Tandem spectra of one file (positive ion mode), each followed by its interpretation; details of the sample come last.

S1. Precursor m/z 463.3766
25-100%: 445.3691 [C27H50NaO3+ loss of H2O] 463.3760 [C27H52NaO4+ (precursor)]
5-25%: 177.0922 195.0364 342.0161 403.3559 [C25H48NaO2+ loss of C2H4O2] 417.3673 427.3460 430.0889 446.1199
0-5%: 59.0639 125.0628 137.0611 [C8H9O2+] 167.0717 179.0709 223.0678 341.0162 399.3690
-> The ion is C27H52NaO4+. Another ion of the same compound would help confirm this. Retention time: 5.1 min.

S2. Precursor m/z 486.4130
25-100%: 415.3573 [C28H47O2+ loss of H9NO3] 433.3663 [C28H49O3+ loss of 2 H2O + NH3] 469.3875 [C28H53O5+ loss of NH3]
5-25%: 291.2333 349.3489 [C24H45O+ loss of C4H11NO4] 367.3586 [C24H47O2+ loss of C4H9NO3] 391.3553 [C26H47O2+ loss of C2H9NO3] 397.3474 [C28H45O+ loss of H11NO4] 405.3698 409.3607 451.3824 [C28H51O4+ loss of H2O + NH3]
0-5%: 161.1326 263.2412 309.2424 331.3383 379.3433 423.3843 486.4121 [C28H56NO5+ (precursor)]
-> Best ion formula, uncertain: C28H56NO5+. Another ion of the same compound would help confirm this. Retention time: 1.6 min.

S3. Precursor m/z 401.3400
25-100%: 401.3398 [C27H45O2+ (precursor)]
5-25%: 365.3193 [C27H41+ loss of 2 H2O] 383.3316 [C27H43O+ loss of H2O]
0-5%: 59.0635 97.0670 109.1024 [C8H13+] 149.0949 159.1157 175.1102 175.1473 [C13H19+] 177.1279 [C12H17O+] 240.2331 253.1947 257.1931 267.2166 289.0656 296.9583 341.0990
-> The ion is C27H45O2+. Likely class: Steroids and steroid derivatives. Retention time: 3.9 min.
Possible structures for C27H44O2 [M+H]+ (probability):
- 0.14 alfacalcidol, C=C1C(=CC=C2CCCC3(C)C2CCC3C(C)CCCC(C)C)CC(O)CC1O
- 0.06 7-alpha-hydroxy-4-cholesten-3-one, CC(C)CCCC(C)C1CCC2C3C(O)CC4=CC(=O)CCC4(C)C3CCC12C
- 0.06 cholesta-5,7-dien-3beta,25-diol, CC(CCCC(C)(C)O)C1CCC2C3=CC=C4CC(O)CCC4(C)C3CCC21C
- 0.03 7-Dehydrocholesterol 5,6-oxide, CC(C)CCCC(C)C1CCC2C3=CC4OC45CC(O)CCC5(C)C3CCC21C
- 0.71 none of these

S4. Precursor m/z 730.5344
25-100%: 184.0744 [C5H15NO4P+] 589.5181 [C38H69O4+ loss of C2H8NO4P]
0-5%: 185.0726 712.6013
-> The ion is C40H77NO8P+. Retention time: 6.8 min.

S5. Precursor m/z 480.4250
25-100%: 463.4017 [C26H55O6+ loss of NH3] 480.4234 [C26H58NO6+ (precursor)]
5-25%: 89.0620 133.0861 207.0329 223.0635 239.1436 281.0519 286.3110 [C18H40NO+ loss of C8H18O5] 297.0812 313.3051 344.9465 355.0750 371.0997 372.9724 445.3594 463.1295 463.1461
-> The ion is C26H58NO6+. Likely class: Organooxygen compounds. Retention time: 3.7 min.

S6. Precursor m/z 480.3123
25-100%: 339.2901 [C21H39O3+ loss of C2H8NO4P] 480.3087 [C23H47NO7P+ (precursor)]
5-25%: 281.0517 462.2954 [C23H45NO6P+ loss of H2O]
0-5%: 207.0305 223.0635 297.0813 308.2949 [C20H38NO+ loss of C3H9O6P] 355.0694 371.0983 419.2544 463.1288 463.3484
-> Likely formula C23H46NO7P ([M+H]+, ion C23H47NO7P+). Likely class: Glycerophospholipids. Retention time: 1.9 min.

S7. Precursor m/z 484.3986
25-100%: 403.3564 [C27H47O2+ loss of CH7NO3] 413.3396 [C28H45O2+ loss of H9NO3] 431.3495 [C28H47O3+ loss of 2 H2O + NH3] 449.3602 [C28H49O4+ loss of H2O + NH3] 467.3741 [C28H51O5+ loss of NH3]
5-25%: 263.2406 315.2679 389.3409 [C26H45O2+ loss of C2H9NO3] 395.3270 421.3647 484.3984 [C28H54NO5+ (precursor)]
0-5%: 177.1324 277.2149 301.2507 305.2424 317.2508 333.2787 447.9383
-> Best ion formula, uncertain: C28H54NO5+. Retention time: 1.1 min.

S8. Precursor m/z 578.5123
25-100%: 561.4855 [C36H65O4+ loss of NH3] 578.5078
5-25%: 525.4600 543.4765 [C36H63O3+ loss of H2O + NH3]
0-5%: 279.2317 [C18H31O2+] 280.2331 307.2657 405.3705 419.3910 449.3529
-> Likely formula C36H64O4 ([M+NH4]+, ion C36H68NO4+). Likely class: Fatty Acyls. Retention time: 4.3 min.
Possible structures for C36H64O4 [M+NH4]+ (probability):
- 0.30 CCCCCCC1C=CC(CCCCCCCC(=O)O)C(C=CCCCCCCCC(=O)O)C1CCCCCC
- 0.13 CCCCCC=CCC1C(CCCCCC)C=CC(CCCCCCCC(=O)O)C1CCCCCCCC(=O)O
- 0.09 CCCCCC1C=CC(CCCCCCCCC(=O)O)C(C=CCCCCCCCCC(=O)O)C1CCCCC
- 0.48 none of these

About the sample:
Source: Homo sapiens
Material: fasted plasma
Clinical group: bipolar disorder (type I)
Method: positive mode QTOF
Title: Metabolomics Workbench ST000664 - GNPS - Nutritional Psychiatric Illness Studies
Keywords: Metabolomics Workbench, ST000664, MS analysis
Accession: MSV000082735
